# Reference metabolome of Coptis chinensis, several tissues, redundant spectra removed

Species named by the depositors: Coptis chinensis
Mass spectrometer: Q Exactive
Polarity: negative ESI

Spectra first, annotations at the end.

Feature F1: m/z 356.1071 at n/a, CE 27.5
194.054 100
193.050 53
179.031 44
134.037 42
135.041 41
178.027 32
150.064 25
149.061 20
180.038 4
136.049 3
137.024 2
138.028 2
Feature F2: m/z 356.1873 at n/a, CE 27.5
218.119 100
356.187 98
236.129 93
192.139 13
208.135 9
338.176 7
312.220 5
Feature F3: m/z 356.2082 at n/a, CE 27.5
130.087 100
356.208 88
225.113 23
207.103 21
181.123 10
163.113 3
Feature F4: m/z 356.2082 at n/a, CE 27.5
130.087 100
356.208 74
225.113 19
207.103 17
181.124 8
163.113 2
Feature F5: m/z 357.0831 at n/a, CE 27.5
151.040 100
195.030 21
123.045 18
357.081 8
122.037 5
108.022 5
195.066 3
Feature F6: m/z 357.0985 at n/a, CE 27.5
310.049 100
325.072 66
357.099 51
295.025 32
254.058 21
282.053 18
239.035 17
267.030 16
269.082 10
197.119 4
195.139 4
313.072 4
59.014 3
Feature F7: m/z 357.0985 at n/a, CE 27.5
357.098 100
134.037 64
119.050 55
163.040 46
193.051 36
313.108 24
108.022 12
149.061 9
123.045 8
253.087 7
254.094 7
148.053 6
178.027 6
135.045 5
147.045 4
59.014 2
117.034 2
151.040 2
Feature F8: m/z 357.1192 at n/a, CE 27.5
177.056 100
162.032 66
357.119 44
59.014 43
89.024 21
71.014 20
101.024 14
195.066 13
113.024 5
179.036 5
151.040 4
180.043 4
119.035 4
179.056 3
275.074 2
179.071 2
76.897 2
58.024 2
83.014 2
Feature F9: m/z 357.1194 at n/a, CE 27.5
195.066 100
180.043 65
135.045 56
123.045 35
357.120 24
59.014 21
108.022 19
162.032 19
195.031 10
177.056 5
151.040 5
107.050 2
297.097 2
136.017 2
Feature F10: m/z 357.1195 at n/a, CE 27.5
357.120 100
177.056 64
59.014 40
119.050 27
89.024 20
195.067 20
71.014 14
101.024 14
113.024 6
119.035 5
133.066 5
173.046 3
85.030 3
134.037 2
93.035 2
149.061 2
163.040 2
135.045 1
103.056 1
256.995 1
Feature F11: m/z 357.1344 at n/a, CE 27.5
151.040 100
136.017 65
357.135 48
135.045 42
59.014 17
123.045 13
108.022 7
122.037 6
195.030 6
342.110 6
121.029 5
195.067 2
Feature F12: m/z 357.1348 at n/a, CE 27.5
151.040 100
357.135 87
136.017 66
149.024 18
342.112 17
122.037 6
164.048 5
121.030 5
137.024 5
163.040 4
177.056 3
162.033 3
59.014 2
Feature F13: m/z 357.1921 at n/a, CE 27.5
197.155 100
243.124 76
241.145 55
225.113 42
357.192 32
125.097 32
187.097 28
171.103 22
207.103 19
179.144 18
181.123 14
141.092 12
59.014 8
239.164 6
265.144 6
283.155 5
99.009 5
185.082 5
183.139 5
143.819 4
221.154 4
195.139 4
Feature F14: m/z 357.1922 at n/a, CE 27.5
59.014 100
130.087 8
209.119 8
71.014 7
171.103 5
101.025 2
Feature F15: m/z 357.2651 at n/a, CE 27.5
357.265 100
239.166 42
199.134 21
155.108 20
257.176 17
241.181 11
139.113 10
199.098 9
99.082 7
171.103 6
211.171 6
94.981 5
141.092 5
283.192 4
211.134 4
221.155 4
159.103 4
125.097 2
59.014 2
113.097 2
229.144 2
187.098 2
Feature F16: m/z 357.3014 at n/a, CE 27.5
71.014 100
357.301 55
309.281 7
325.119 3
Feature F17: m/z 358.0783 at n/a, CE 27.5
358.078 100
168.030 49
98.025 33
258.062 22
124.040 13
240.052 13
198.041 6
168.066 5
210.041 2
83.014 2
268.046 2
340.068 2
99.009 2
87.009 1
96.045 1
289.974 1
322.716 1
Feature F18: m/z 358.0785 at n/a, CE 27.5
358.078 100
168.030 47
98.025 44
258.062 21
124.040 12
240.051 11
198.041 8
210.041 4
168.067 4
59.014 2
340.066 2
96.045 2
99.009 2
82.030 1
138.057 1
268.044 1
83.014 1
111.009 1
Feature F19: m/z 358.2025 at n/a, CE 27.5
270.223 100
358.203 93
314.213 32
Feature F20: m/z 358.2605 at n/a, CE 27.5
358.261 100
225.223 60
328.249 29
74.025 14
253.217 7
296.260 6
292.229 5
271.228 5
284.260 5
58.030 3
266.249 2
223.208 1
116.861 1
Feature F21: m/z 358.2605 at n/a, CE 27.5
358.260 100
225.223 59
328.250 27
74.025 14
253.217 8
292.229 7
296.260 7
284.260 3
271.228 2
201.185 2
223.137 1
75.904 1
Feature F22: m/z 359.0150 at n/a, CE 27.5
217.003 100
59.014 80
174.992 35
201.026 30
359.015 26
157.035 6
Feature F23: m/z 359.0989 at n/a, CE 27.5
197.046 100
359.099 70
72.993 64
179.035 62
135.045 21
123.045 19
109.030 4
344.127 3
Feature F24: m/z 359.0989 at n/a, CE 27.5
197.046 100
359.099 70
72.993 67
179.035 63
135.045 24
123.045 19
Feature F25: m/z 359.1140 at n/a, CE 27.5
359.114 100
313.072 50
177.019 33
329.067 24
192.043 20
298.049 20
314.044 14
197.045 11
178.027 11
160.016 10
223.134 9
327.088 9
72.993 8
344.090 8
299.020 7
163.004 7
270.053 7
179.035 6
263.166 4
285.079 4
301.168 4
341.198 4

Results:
F1 (356.1071): Unassigned.
F2 (356.1873): Likely formula C21H27NO4 ([M-H]-, ion C21H26NO4-).
Fragment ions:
- 192.139 C12H18NO-
- 208.135 C12H18NO2-
- 218.119 C13H16NO2-
- 236.129 C13H18NO3-
- 338.176 C21H24NO3- (H2O lost)
- 356.187 C21H26NO4- precursor
Possible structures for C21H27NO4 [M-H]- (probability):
- C#CCNC(=O)C1=CC(C(C)(C)C)CC(OCc2ccc(CO)cc2)O1 (28%)
- Nalbuphine, Oc1ccc2c3c1OC1C(O)CCC4(O)C(C2)N(CC2CCC2)CCC314 (7%)
- COC(=O)C(Cc1ccc(O)cc1)NC(=O)C12CC3CC(CC(C3)C1)C2 (5%)
- other (60%)
F3 (356.2082): Ion formula C18H30NO6-; adduct and structure open. Likely class: Carboxylic acids and derivatives. Confidence 0.99.
Fragment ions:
- 130.087 C6H12NO2-
- 181.123 C11H17O2-
- 207.103 C12H15O3-
- 225.113 C12H17O4-
- 356.208 C18H30NO6- precursor
F4 (356.2082): Likely formula C18H31NO6 ([M-H]-, ion C18H30NO6-). Likely class: Carboxylic acids and derivatives. Confidence 0.99.
Fragment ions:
- 130.087 C6H12NO2-
- 181.124 C11H17O2-
- 207.103 C12H15O3-
- 225.113 C12H17O4-
- 356.208 C18H30NO6- precursor
F5 (357.0831): Likely formula C15H18O10 ([M-H]-, ion C15H17O10-). Likely class: Organooxygen compounds. Confidence 0.99.
Fragment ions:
- 123.045 C7H7O2-
- 151.040 C8H7O3-
- 195.030 C9H7O5-
- 357.081 C15H17O10- precursor
F6 (357.0985): Likely formula C19H18O7 ([M-H]-, ion C19H17O7-). Confidence 0.98.
Fragment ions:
- 254.058 C15H10O4-•
- 269.082 C16H13O4- (C3H4O3 lost)
- 282.053 C16H10O5-•
- 310.049 C17H10O6-•
- 325.072 C18H13O6- (CH4O lost)
- 357.099 C19H17O7- precursor
F7 (357.0985): Ion formula C19H17O7-; adduct and structure open. Confidence 1.00.
Fragment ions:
- 108.022 C6H4O2-•
- 119.050 C8H7O-
- 123.045 C7H7O2-
- 134.037 C8H6O2-•
- 135.045 C8H7O2-
- 147.045 C9H7O2-
- 149.061 C9H9O2-
- 163.040 C9H7O3-
- 193.051 C10H9O4-
- 253.087 C16H13O3-
- 254.094 C16H14O3-•
- 313.108 C18H17O5- (CO2 lost)
- 357.098 C19H17O7- precursor
F8 (357.1192): Likely formula C16H22O9 ([M-H]-, ion C16H21O9-).
Fragment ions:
- 59.014 C2H3O2-
- 71.014 C3H3O2-
- 89.024 C3H5O3-
- 101.024 C4H5O3-
- 113.024 C5H5O3-
- 151.040 C8H7O3-
- 162.032 C9H6O3-•
- 177.056 C10H9O3-
- 179.036 C9H7O4-
- 195.066 C10H11O4-
- 357.119 C16H21O9- precursor
F9 (357.1194): Likely formula C16H22O9 ([M-H]-, ion C16H21O9-). Confidence 0.95.
Fragment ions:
- 59.014 C2H3O2-
- 108.022 C6H4O2-•
- 123.045 C7H7O2-
- 135.045 C8H7O2-
- 151.040 C8H7O3-
- 162.032 C9H6O3-•
- 177.056 C10H9O3-
- 180.043 C9H8O4-•
- 195.031 C9H7O5-
- 195.066 C10H11O4-
- 357.120 C16H21O9- precursor
Possible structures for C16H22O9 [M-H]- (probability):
- COc1cc(C(=O)C(C)OC2OC(CO)C(O)C(O)C2O)ccc1O (in silico) (13%)
- other (87%)
F10 (357.1195): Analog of Hydroxytyrosol 1-O-glucoside (OCC1OC(OCCc2ccc(O)c(O)c2)C(O)C(O)C1O); mass difference +42.0106, +C2H2O. 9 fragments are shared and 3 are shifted. So [M-H]- of C16H22O9. Probably an acetyl group added; the site is not known. The scaffold is a hypothesis.
Fragment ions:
- 59.014 C2H3O2-
- 71.014 C3H3O2-
- 85.030 C4H5O2-
- 89.024 C3H5O3-
- 101.024 C4H5O3-
- 113.024 C5H5O3-
- 119.035 C4H7O4-
- 135.045 C8H7O2-
- 173.046 C7H9O5-
- 177.056 C10H9O3-
- 195.067 C10H11O4-
- 357.120 C16H21O9- precursor
F11 (357.1344): Tentative: pinoresinol (C20H22O6, [M-H]-), COc1cc(C2OCC3C(c4ccc(O)c(OC)c4)OCC23)ccc1O, or a close isomer. Compound class: Lignans, neolignans and related compounds / Furanoid lignans.
Fragment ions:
- 121.029 C7H5O2-
- 136.017 C7H4O3-•
- 151.040 C8H7O3-
- 357.135 C20H21O6- precursor
F12 (357.1348): Neutral formula C20H22O6 ([M-H]-); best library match pinoresinol, SMILES COc1cc(C2OCC3C(c4ccc(O)c(OC)c4)OCC23)ccc1O. Class: Lignans, neolignans and related compounds > Furanoid lignans.
Fragment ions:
- 121.030 C7H5O2-
- 136.017 C7H4O3-•
- 137.024 C7H5O3-
- 151.040 C8H7O3-
- 163.040 C9H7O3-
- 177.056 C10H9O3-
- 342.112 C19H18O6-•
- 357.135 C20H21O6- precursor
F13 (357.1921): Ion formula probably C18H29O7-. Confidence 0.88.
Fragment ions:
- 59.014 C2H3O2-
- 99.009 C4H3O3-
- 125.097 C8H13O-
- 141.092 C8H13O2-
- 171.103 C9H15O3-
- 179.144 C12H19O-
- 181.123 C11H17O2-
- 183.139 C11H19O2-
- 185.082 C9H13O4-
- 187.097 C9H15O4-
- 197.155 C12H21O2-
- 207.103 C12H15O3-
- 221.154 C14H21O2-
- 225.113 C12H17O4-
- 239.164 C14H23O3-
- 241.145 C13H21O4-
- 243.124 C12H19O5-
- 265.144 C15H21O4- (C3H8O3 lost)
- 283.155 C15H23O5- (C3H6O2 lost)
- 357.192 C18H29O7- precursor
F14 (357.1922): Likely formula C18H30O7 ([M-H]-, ion C18H29O7-).
Fragment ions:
- 59.014 C2H3O2-
- 71.014 C3H3O2-
- 171.103 C9H15O3-
- 209.119 C12H17O3-
F15 (357.2651): Likely formula C20H38O5 ([M-H]-, ion C20H37O5-). Likely class: Fatty Acyls. Confidence 0.94.
Fragment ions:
- 59.014 C2H3O2-
- 99.082 C6H11O-
- 113.097 C7H13O-
- 125.097 C8H13O-
- 139.113 C9H15O-
- 141.092 C8H13O2-
- 155.108 C9H15O2-
- 159.103 C8H15O3-
- 171.103 C9H15O3-
- 187.098 C9H15O4-
- 199.098 C10H15O4-
- 199.134 C11H19O3-
- 211.134 C12H19O3-
- 211.171 C13H23O2-
- 229.144 C12H21O4-
- 239.166 C14H23O3-
- 241.181 C14H25O3-
- 257.176 C14H25O4-
- 283.192 C16H27O4- (C4H10O lost)
- 357.265 C20H37O5- precursor
Possible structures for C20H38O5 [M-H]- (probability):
- 9,13-dihydroxy-12-ethoxy-10-octadecenoic acid, CCCCCC(O)C(C=CC(O)CCCCCCCC(=O)O)OCC (6%)
- other (94%)
F16 (357.3014): Ion formula C21H41O4-; adduct and structure open. Confidence 0.91.
Fragment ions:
- 71.014 C3H3O2-
- 309.281 C20H37O2- (CH4O2 lost)
- 357.301 C21H41O4- precursor
F17 (358.0783): Ion formula probably C14H16NO10-. Confidence 0.81.
Fragment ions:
- 83.014 C4H3O2-
- 98.025 C4H4NO2-
- 124.040 C6H6NO2-
- 168.030 C7H6NO4-
- 168.066 C8H10NO3-
- 198.041 C8H8NO5-
- 210.041 C9H8NO5-
- 240.052 C10H10NO6-
- 258.062 C10H12NO7-
- 268.046 C11H10NO7- (C3H6O3 lost)
- 340.068 C14H14NO9- (H2O lost)
- 358.078 C14H16NO10- precursor
F18 (358.0785): Ion formula probably C14H16NO10-.
Fragment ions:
- 59.014 C2H3O2-
- 98.025 C4H4NO2-
- 124.040 C6H6NO2-
- 168.030 C7H6NO4-
- 168.067 C8H10NO3-
- 198.041 C8H8NO5-
- 210.041 C9H8NO5-
- 240.051 C10H10NO6-
- 258.062 C10H12NO7-
- 340.066 C14H14NO9- (H2O lost)
- 358.078 C14H16NO10- precursor
F19 (358.2025): Ion formula C21H28NO4-; adduct and structure open.
Fragment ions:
- 270.223 C19H28N- (C2O4 lost)
- 314.213 C20H28NO2- (CO2 lost)
- 358.203 C21H28NO4- precursor
F20 (358.2605): Likely formula C19H37NO5 ([M-H]-, ion C19H36NO5-).
Fragment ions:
- 58.030 C2H4NO-
- 74.025 C2H4NO2-
- 225.223 C15H29O-
- 253.217 C16H29O2-
- 271.228 C16H31O3- (C3H5NO2 lost)
- 284.260 C17H34NO2- (C2H2O3 lost)
- 292.229 C18H30NO2- (CH6O3 lost)
- 296.260 C18H34NO2- (CH2O3 lost)
- 328.249 C18H34NO4- (CH2O lost)
- 358.261 C19H36NO5- precursor
Possible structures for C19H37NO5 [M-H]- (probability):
- CCCCCCCCCCCCCCC(O)C(=O)NC(CO)C(=O)O (in silico) (14%)
- other (86%)
F21 (358.2605): Likely formula C19H37NO5 ([M-H]-, ion C19H36NO5-). Confidence 0.99.
Fragment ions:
- 74.025 C2H4NO2-
- 225.223 C15H29O-
- 253.217 C16H29O2-
- 284.260 C17H34NO2- (C2H2O3 lost)
- 292.229 C18H30NO2- (CH6O3 lost)
- 296.260 C18H34NO2- (CH2O3 lost)
- 328.250 C18H34NO4- (CH2O lost)
- 358.260 C19H36NO5- precursor
Possible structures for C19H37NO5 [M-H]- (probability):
- CCCCCCCCCCCCCCC(O)C(=O)NC(CO)C(=O)O (in silico) (14%)
- other (86%)
F22 (359.0150): No annotation.
F23 (359.0989): Likely formula C15H20O10 ([M-H]-, ion C15H19O10-). Confidence 0.99.
Fragment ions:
- 72.993 C2HO3-
- 109.030 C6H5O2-
- 123.045 C7H7O2-
- 135.045 C8H7O2-
- 179.035 C9H7O4-
- 197.046 C9H9O5-
- 359.099 C15H19O10- precursor
F24 (359.0989): Likely formula C15H20O10 ([M-H]-, ion C15H19O10-). Confidence 0.99.
Fragment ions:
- 72.993 C2HO3-
- 123.045 C7H7O2-
- 135.045 C8H7O2-
- 179.035 C9H7O4-
- 197.046 C9H9O5-
- 359.099 C15H19O10- precursor
F25 (359.1140): Likely formula C19H20O7 ([M-H]-, ion C19H19O7-). Confidence 0.99.
Fragment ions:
- 72.993 C2HO3-
- 177.019 C9H5O4-
- 178.027 C9H6O4-•
- 179.035 C9H7O4-
- 192.043 C10H8O4-•
- 197.045 C9H9O5-
- 270.053 C15H10O5-•
- 298.049 C16H10O6-•
- 313.072 C17H13O6- (C2H6O lost)
- 327.088 C18H15O6- (CH4O lost)
- 329.067 C17H13O7- (C2H6 lost)
- 344.090 C18H16O7-•
- 359.114 C19H19O7- precursor
Possible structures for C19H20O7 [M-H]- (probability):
- Abroquinone A, COC1=C(OC)C(=O)C(C2COc3cc(OC)c(OC)cc3C2)=CC1=O (15%)
- COC1=CC(=O)C(C2COc3c(ccc(OC)c3OC)C2)=C(OC)C1=O (5%)
- COc1cc(OC)c2c(c1)OC(c1cc(OC)c(O)c(OC)c1)CC2=O (3%)
- other (77%)
